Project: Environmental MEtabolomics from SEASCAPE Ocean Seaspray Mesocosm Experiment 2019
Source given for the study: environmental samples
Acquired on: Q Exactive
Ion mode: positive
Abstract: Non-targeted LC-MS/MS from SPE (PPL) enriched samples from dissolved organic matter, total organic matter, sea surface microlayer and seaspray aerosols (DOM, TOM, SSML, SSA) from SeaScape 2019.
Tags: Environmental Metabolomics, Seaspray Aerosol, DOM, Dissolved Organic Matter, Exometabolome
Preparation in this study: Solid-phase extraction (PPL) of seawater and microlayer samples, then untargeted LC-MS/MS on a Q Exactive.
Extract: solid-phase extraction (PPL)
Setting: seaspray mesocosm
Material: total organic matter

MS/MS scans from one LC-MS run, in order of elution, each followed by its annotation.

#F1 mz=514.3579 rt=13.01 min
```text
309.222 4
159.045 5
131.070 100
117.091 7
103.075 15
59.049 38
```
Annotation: Likely formula C24H48O10 ([M+NH4]+, ion C24H52NO10+). Estimated probability 0.98.
Annotated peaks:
  131.070 C6H11O3+
  117.091 C6H13O2+
  103.075 C5H11O2+
  59.049 C3H7O+
Candidates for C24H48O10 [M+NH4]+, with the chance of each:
  CC(O)COC(C)COC(C)COC(C)COC(C)COC(C)COC(C)COC(C)C(=O)O (in silico), p=16%
  CC(O)COC(C)COC(C)COC(C)C(=O)OC(C)COC(C)COC(C)COC(C)CO, p=8%
  CC(O)COC(C)COC(C)COC(C)COC(C)COC(C)COC(C)COCCC(=O)O, p=4%
  not listed, p=72%

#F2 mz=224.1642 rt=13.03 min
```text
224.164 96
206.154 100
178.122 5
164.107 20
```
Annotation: Likely formula C13H21NO2 ([M+H]+, ion C13H22NO2+). Estimated probability 0.86.
Annotated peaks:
  224.164 C13H22NO2+ (precursor)
  206.154 C13H20NO+
  178.122 C11H16NO+
  164.107 C10H14NO+

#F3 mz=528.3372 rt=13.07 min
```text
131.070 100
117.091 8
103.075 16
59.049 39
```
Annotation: Likely formula C24H46O11 ([M+NH4]+, ion C24H50NO11+). Estimated probability 0.88.
Annotated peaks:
  131.070 C6H11O3+
  117.091 C6H13O2+
  103.075 C5H11O2+
  59.049 C3H7O+

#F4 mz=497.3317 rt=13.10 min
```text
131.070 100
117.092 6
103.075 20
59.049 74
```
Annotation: Likely formula C24H48O10 ([M+H]+, ion C24H49O10+). Estimated probability 0.83.
Annotated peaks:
  131.070 C6H11O3+
  117.092 C6H13O2+
  103.075 C5H11O2+
  59.049 C3H7O+
Candidates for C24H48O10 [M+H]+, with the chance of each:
  CC(O)COC(C)COC(C)COC(C)COC(C)COC(C)COC(C)COC(C)C(=O)O (in silico), p=18%
  CC(O)COC(C)COC(C)COC(C)C(=O)OC(C)COC(C)COC(C)COC(C)CO, p=5%
  CC(O)COC(C)COC(C)COC(C)COC(C)COC(C)COC(C)COCCC(=O)O, p=4%
  not listed, p=73%

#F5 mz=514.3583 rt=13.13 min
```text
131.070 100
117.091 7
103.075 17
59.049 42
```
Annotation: Likely formula C24H48O10 ([M+NH4]+, ion C24H52NO10+). Estimated probability 0.97.
Annotated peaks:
  131.070 C6H11O3+
  117.091 C6H13O2+
  103.075 C5H11O2+
  59.049 C3H7O+
Candidates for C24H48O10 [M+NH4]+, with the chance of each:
  CC(O)COC(C)COC(C)COC(C)COC(C)COC(C)COC(C)COC(C)C(=O)O (in silico), p=16%
  CC(O)COC(C)COC(C)COC(C)C(=O)OC(C)COC(C)COC(C)COC(C)CO, p=8%
  CC(O)COC(C)COC(C)COC(C)COC(C)COC(C)COC(C)COCCC(=O)O, p=4%
  not listed, p=72%

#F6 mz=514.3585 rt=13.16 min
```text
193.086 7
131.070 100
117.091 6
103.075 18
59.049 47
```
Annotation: Likely formula C24H48O10 ([M+NH4]+, ion C24H52NO10+). Estimated probability 0.98.
Annotated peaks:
  193.086 C11H13O3+
  131.070 C6H11O3+
  117.091 C6H13O2+
  103.075 C5H11O2+
  59.049 C3H7O+
Candidates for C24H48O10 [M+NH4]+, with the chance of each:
  CC(O)COC(C)COC(C)COC(C)COC(C)COC(C)COC(C)COC(C)C(=O)O (in silico), p=16%
  CC(O)COC(C)COC(C)COC(C)C(=O)OC(C)COC(C)COC(C)COC(C)CO, p=8%
  CC(O)COC(C)COC(C)COC(C)COC(C)COC(C)COC(C)COCCC(=O)O, p=4%
  not listed, p=72%

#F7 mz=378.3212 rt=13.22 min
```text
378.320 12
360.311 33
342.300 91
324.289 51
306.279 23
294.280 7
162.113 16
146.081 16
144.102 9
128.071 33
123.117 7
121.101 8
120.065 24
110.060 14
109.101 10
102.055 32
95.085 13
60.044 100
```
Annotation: The ion is C20H44NO5+. Estimated probability 1.00.
Annotated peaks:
  378.320 C20H44NO5+ (precursor)
  360.311 C20H42NO4+
  342.300 C20H40NO3+
  324.289 C20H38NO2+
  306.279 C20H36NO+
  294.280 C19H36NO+
  162.113 C7H16NO3+
  146.081 C6H12NO3+
  144.102 C7H14NO2+
  128.071 C6H10NO2+
  123.117 C9H15+
  121.101 C9H13+
  120.065 C4H10NO3+
  110.060 C6H8NO+
  109.101 C8H13+
  102.055 C4H8NO2+
  95.085 C7H11+
  60.044 C2H6NO+

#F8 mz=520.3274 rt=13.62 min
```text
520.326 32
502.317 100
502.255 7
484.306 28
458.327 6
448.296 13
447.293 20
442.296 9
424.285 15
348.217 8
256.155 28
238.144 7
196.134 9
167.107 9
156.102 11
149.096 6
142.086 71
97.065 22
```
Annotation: The ion is C29H46NO7+. Estimated probability 0.93.
Annotated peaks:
  520.326 C29H46NO7+ (precursor)
  502.317 C29H44NO6+
  484.306 C29H42NO5+
  458.327 C28H44NO4+
  442.296 C27H40NO4+
  424.285 C27H38NO3+
  348.217 C20H30NO4+
  256.155 C13H22NO4+
  238.144 C13H20NO3+
  196.134 C11H18NO2+
  167.107 C10H15O2+
  156.102 C8H14NO2+
  149.096 C10H13O+
  142.086 C7H12NO2+
  97.065 C6H9O+

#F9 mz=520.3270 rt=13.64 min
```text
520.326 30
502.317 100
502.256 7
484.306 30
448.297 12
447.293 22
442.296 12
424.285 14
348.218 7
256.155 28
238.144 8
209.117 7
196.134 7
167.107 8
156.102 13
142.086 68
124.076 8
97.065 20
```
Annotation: The ion is C29H46NO7+. Estimated probability 0.93.
Annotated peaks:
  520.326 C29H46NO7+ (precursor)
  502.317 C29H44NO6+
  484.306 C29H42NO5+
  442.296 C27H40NO4+
  424.285 C27H38NO3+
  256.155 C13H22NO4+
  238.144 C13H20NO3+
  209.117 C12H17O3+
  196.134 C11H18NO2+
  167.107 C10H15O2+
  156.102 C8H14NO2+
  142.086 C7H12NO2+
  124.076 C7H10NO+
  97.065 C6H9O+

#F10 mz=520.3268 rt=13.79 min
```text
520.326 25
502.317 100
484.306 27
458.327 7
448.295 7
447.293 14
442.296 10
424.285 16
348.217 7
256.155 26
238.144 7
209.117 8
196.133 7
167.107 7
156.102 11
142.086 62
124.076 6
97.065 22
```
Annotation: The ion is C29H46NO7+. Estimated probability 0.93.
Annotated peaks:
  520.326 C29H46NO7+ (precursor)
  502.317 C29H44NO6+
  484.306 C29H42NO5+
  458.327 C28H44NO4+
  442.296 C27H40NO4+
  424.285 C27H38NO3+
  348.217 C20H30NO4+
  256.155 C13H22NO4+
  238.144 C13H20NO3+
  209.117 C12H17O3+
  196.133 C11H18NO2+
  167.107 C10H15O2+
  156.102 C8H14NO2+
  142.086 C7H12NO2+
  124.076 C7H10NO+
  97.065 C6H9O+

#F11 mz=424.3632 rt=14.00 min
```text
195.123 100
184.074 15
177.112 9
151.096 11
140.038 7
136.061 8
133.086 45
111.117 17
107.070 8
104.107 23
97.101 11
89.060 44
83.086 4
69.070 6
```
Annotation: The ion is C22H50NO6+. Estimated probability 0.98.
Annotated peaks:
  195.123 C8H19O5+
  151.096 C6H15O4+
  111.117 C8H15+
  107.070 C4H11O3+
  97.101 C7H13+
  83.086 C6H11+
  69.070 C5H9+

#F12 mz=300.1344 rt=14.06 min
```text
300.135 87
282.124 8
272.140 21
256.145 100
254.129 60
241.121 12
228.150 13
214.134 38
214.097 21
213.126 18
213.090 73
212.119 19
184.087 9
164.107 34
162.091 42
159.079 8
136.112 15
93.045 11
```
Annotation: Likely formula C16H17N3O3 ([M+H]+, ion C16H18N3O3+). Estimated probability 0.93.
Annotated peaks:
  300.135 C16H18N3O3+ (precursor)
  282.124 C16H16N3O2+
  272.140 C15H18N3O2+
  256.145 C15H18N3O+
  254.129 C15H16N3O+
  228.150 C14H18N3+
  214.134 C13H16N3+
  214.097 C12H12N3O+
  213.126 C13H15N3+•
  213.090 C12H11N3O+•
  212.119 C13H14N3+
  184.087 C11H10N3+
  164.107 C10H14NO+
  162.091 C10H12NO+
  136.112 C9H14N+
  93.045 C5H5N2+

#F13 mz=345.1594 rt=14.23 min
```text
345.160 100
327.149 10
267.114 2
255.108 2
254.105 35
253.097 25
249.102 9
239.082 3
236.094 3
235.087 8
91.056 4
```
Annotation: Likely formula C22H20N2O2 ([M+H]+, ion C22H21N2O2+). Estimated probability 0.90.
Annotated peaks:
  345.160 C22H21N2O2+ (precursor)
  327.149 C22H19N2O+
  254.105 C15H14N2O2+•
  253.097 C15H13N2O2+
  249.102 C16H13N2O+
  239.082 C14H11N2O2+
  235.087 C15H11N2O+

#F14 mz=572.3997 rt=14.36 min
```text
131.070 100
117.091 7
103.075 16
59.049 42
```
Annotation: Likely formula C27H54O11 ([M+NH4]+, ion C27H58NO11+). Estimated probability 0.99.
Annotated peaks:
  131.070 C6H11O3+
  117.091 C6H13O2+
  103.075 C5H11O2+
  59.049 C3H7O+
Candidates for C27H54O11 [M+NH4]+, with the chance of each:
  CC(O)COC(C)COC(C)COC(C)COC(C)COC(C)COC(C)COC(C)COC(C)C(=O)O (in silico), p=10%
  CC(O)COC(C)COC(C)COC(C)C(=O)OC(C)COC(C)COC(C)COC(C)COC(C)CO, p=8%
  CC(O)COC(C)COC(C)COC(C)COC(C)COC(C)COC(C)COC(C)COCCC(=O)O, p=7%
  not listed, p=75%

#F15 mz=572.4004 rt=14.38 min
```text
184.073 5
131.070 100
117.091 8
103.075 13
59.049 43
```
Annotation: Likely formula C27H54O11 ([M+NH4]+, ion C27H58NO11+). Estimated probability 0.98.
Annotated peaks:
  131.070 C6H11O3+
  117.091 C6H13O2+
  103.075 C5H11O2+
  59.049 C3H7O+
Candidates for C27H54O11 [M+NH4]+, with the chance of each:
  CC(O)COC(C)COC(C)COC(C)COC(C)COC(C)COC(C)COC(C)COC(C)C(=O)O (in silico), p=10%
  CC(O)COC(C)COC(C)COC(C)C(=O)OC(C)COC(C)COC(C)COC(C)COC(C)CO, p=8%
  CC(O)COC(C)COC(C)COC(C)COC(C)COC(C)COC(C)COC(C)COCCC(=O)O, p=7%
  not listed, p=75%

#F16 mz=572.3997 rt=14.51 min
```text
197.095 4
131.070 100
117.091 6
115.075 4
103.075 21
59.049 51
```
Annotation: Likely formula C27H54O11 ([M+NH4]+, ion C27H58NO11+). Estimated probability 0.99.
Annotated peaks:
  197.095 C14H13O+
  131.070 C6H11O3+
  117.091 C6H13O2+
  115.075 C6H11O2+
  103.075 C5H11O2+
  59.049 C3H7O+
Candidates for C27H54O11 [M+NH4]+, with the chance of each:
  CC(O)COC(C)COC(C)COC(C)COC(C)COC(C)COC(C)COC(C)COC(C)C(=O)O (in silico), p=10%
  CC(O)COC(C)COC(C)COC(C)C(=O)OC(C)COC(C)COC(C)COC(C)COC(C)CO, p=8%
  CC(O)COC(C)COC(C)COC(C)COC(C)COC(C)COC(C)COC(C)COCCC(=O)O, p=7%
  not listed, p=75%

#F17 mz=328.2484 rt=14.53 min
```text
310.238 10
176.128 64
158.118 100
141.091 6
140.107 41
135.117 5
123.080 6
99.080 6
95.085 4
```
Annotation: C18H33NO4, [M+H]+: CC(C)CC1NC(=O)CCCCCCCC(C)OC(=O)CC1O or an isomer (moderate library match).
Annotated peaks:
  310.238 C18H32NO3+
  176.128 C8H18NO3+
  158.118 C8H16NO2+
  140.107 C8H14NO+
  135.117 C10H15+
  123.080 C8H11O+

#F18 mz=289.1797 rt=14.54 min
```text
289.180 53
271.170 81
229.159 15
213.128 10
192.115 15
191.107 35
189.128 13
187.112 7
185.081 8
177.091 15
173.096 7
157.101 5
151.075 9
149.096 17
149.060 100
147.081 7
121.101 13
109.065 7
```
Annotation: The ion is C18H25O3+. Estimated probability 1.00.
Annotated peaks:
  289.180 C18H25O3+ (precursor)
  271.170 C18H23O2+
  229.159 C16H21O+
  213.128 C15H17O+
  192.115 C12H16O2+•
  191.107 C12H15O2+
  189.128 C13H17O+
  187.112 C13H15O+
  177.091 C11H13O2+
  173.096 C12H13O+
  157.101 C12H13+
  151.075 C9H11O2+
  149.096 C10H13O+
  149.060 C9H9O2+
  147.081 C10H11O+
  121.101 C9H13+
  109.065 C7H9O+

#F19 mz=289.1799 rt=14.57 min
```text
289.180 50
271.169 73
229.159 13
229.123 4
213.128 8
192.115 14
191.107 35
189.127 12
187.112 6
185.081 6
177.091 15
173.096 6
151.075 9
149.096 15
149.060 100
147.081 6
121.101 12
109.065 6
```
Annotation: The ion is C18H25O3+. Estimated probability 1.00.
Annotated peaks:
  289.180 C18H25O3+ (precursor)
  271.169 C18H23O2+
  229.159 C16H21O+
  229.123 C15H17O2+
  213.128 C15H17O+
  192.115 C12H16O2+•
  191.107 C12H15O2+
  189.127 C13H17O+
  187.112 C13H15O+
  177.091 C11H13O2+
  173.096 C12H13O+
  151.075 C9H11O2+
  149.096 C10H13O+
  149.060 C9H9O2+
  147.081 C10H11O+
  121.101 C9H13+
  109.065 C7H9O+

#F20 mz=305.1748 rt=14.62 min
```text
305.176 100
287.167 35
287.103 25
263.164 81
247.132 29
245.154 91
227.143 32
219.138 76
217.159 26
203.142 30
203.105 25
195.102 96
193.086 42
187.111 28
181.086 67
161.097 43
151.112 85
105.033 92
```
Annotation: The ion is C18H25O4+. Estimated probability 0.99.
Annotated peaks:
  305.176 C18H25O4+ (precursor)
  263.164 C16H23O3+
  247.132 C15H19O3+
  245.154 C16H21O2+
  227.143 C16H19O+
  219.138 C14H19O2+
  217.159 C15H21O+
  203.142 C14H19O+
  195.102 C11H15O3+
  193.086 C11H13O3+
  187.111 C13H15O+
  181.086 C10H13O3+
  161.097 C11H13O+
  151.112 C10H15O+
  105.033 C7H5O+

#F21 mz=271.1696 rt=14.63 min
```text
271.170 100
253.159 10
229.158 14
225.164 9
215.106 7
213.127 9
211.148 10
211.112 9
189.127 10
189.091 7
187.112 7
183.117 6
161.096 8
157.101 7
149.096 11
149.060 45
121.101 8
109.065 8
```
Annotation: The ion is C18H23O2+. Estimated probability 0.98.
Annotated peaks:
  271.170 C18H23O2+ (precursor)
  253.159 C18H21O+
  229.158 C16H21O+
  225.164 C17H21+
  215.106 C14H15O2+
  213.127 C15H17O+
  211.148 C16H19+
  211.112 C15H15O+
  189.127 C13H17O+
  189.091 C12H13O2+
  187.112 C13H15O+
  183.117 C14H15+
  161.096 C11H13O+
  157.101 C12H13+
  149.096 C10H13O+
  149.060 C9H9O2+
  121.101 C9H13+
  109.065 C7H9O+

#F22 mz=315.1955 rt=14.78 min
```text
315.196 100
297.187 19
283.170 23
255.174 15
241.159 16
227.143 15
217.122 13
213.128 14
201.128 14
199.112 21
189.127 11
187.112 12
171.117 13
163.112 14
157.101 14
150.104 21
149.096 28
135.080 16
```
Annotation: The ion is C20H27O3+. Estimated probability 0.99.
Annotated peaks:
  315.196 C20H27O3+ (precursor)
  283.170 C19H23O2+
  255.174 C18H23O+
  241.159 C17H21O+
  227.143 C16H19O+
  217.122 C14H17O2+
  213.128 C15H17O+
  201.128 C14H17O+
  199.112 C14H15O+
  189.127 C13H17O+
  187.112 C13H15O+
  171.117 C13H15+
  163.112 C11H15O+
  157.101 C12H13+
  150.104 C10H14O+•
  149.096 C10H13O+
  135.080 C9H11O+

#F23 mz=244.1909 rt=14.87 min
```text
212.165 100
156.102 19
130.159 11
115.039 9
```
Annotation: Likely formula C13H25NO3 ([M+H]+, ion C13H26NO3+). Likely class: Fatty Acyls. Estimated probability 0.99.
Annotated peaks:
  212.165 C12H22NO2+
  156.102 C8H14NO2+
  130.159 C8H20N+
  115.039 C5H7O3+
Candidates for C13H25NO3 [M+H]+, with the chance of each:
  methyl 4-[bis(2-methylpropyl)amino]-4-oxobutanoate, COC(=O)CCC(=O)N(CC(C)C)CC(C)C, p=24%
  CCCCN(CCCC)C(=O)CCC(=O)OC (in silico), p=15%
  not listed, p=61%

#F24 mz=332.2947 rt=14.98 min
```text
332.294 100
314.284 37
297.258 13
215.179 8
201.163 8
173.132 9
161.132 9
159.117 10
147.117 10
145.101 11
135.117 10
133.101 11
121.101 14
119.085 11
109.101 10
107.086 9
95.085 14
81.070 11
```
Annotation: The ion is C22H38NO+. Estimated probability 1.00.
Annotated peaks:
  332.294 C22H38NO+ (precursor)
  314.284 C22H36N+
  297.258 C22H33+
  215.179 C16H23+
  201.163 C15H21+
  173.132 C13H17+
  161.132 C12H17+
  159.117 C12H15+
  147.117 C11H15+
  145.101 C11H13+
  135.117 C10H15+
  133.101 C10H13+
  121.101 C9H13+
  119.085 C9H11+
  109.101 C8H13+
  107.086 C8H11+
  95.085 C7H11+
  81.070 C6H9+

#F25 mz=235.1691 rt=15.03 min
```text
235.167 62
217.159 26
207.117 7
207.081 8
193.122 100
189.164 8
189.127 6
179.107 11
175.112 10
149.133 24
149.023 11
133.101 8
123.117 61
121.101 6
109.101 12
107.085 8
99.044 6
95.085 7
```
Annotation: The ion is C15H23O2+. Estimated probability 1.00.
Annotated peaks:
  235.167 C15H23O2+ (precursor)
  217.159 C15H21O+
  193.122 C12H17O2+
  189.164 C14H21+
  189.127 C13H17O+
  179.107 C11H15O2+
  175.112 C12H15O+
  149.133 C11H17+
  133.101 C10H13+
  123.117 C9H15+
  121.101 C9H13+
  109.101 C8H13+
  107.085 C8H11+
  99.044 C5H7O2+
  95.085 C7H11+

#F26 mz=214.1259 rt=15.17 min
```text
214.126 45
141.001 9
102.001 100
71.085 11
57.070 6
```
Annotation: Best structure, with high confidence: Octhilinone, CCCCCCCCn1sccc1=O (C11H19NOS, [M+H]+). Likely class: Heteroaromatic compounds. Estimated probability 0.91.
Annotated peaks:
  214.126 C11H20NOS+ (precursor)
  102.001 C3H4NOS+
  71.085 C5H11+ (piece *CCCCC)
  57.070 C4H9+ (piece *CCCC)
Candidates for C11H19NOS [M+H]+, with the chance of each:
  Octhilinone, CCCCCCCCn1sccc1=O, p=91%
  not listed, p=9%

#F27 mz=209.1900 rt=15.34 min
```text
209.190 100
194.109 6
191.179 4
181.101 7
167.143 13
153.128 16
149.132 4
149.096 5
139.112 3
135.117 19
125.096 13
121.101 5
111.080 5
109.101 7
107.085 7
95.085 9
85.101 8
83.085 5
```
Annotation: The ion is C14H25O+. Estimated probability 1.00.
Annotated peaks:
  209.190 C14H25O+ (precursor)
  191.179 C14H23+
  167.143 C11H19O+
  153.128 C10H17O+
  149.132 C11H17+
  139.112 C9H15O+
  135.117 C10H15+
  125.096 C8H13O+
  121.101 C9H13+
  111.080 C7H11O+
  109.101 C8H13+
  107.085 C8H11+
  95.085 C7H11+
  85.101 C6H13+
  83.085 C6H11+

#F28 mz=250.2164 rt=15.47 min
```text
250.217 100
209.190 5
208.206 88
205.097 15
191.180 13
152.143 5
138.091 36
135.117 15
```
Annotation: The ion is C16H28NO+. Estimated probability 0.99.
Annotated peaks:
  250.217 C16H28NO+ (precursor)
  209.190 C14H25O+
  208.206 C14H26N+
  191.180 C14H23+
  152.143 C10H18N+
  138.091 C8H12NO+
  135.117 C10H15+

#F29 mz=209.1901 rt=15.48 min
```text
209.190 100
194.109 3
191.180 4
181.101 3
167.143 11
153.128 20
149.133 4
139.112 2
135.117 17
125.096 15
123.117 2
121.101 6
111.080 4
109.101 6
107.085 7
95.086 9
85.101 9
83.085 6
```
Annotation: The ion is C14H25O+. Estimated probability 1.00.
Annotated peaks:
  209.190 C14H25O+ (precursor)
  191.180 C14H23+
  167.143 C11H19O+
  153.128 C10H17O+
  149.133 C11H17+
  139.112 C9H15O+
  135.117 C10H15+
  125.096 C8H13O+
  123.117 C9H15+
  121.101 C9H13+
  111.080 C7H11O+
  109.101 C8H13+
  107.085 C8H11+
  95.086 C7H11+
  85.101 C6H13+
  83.085 C6H11+
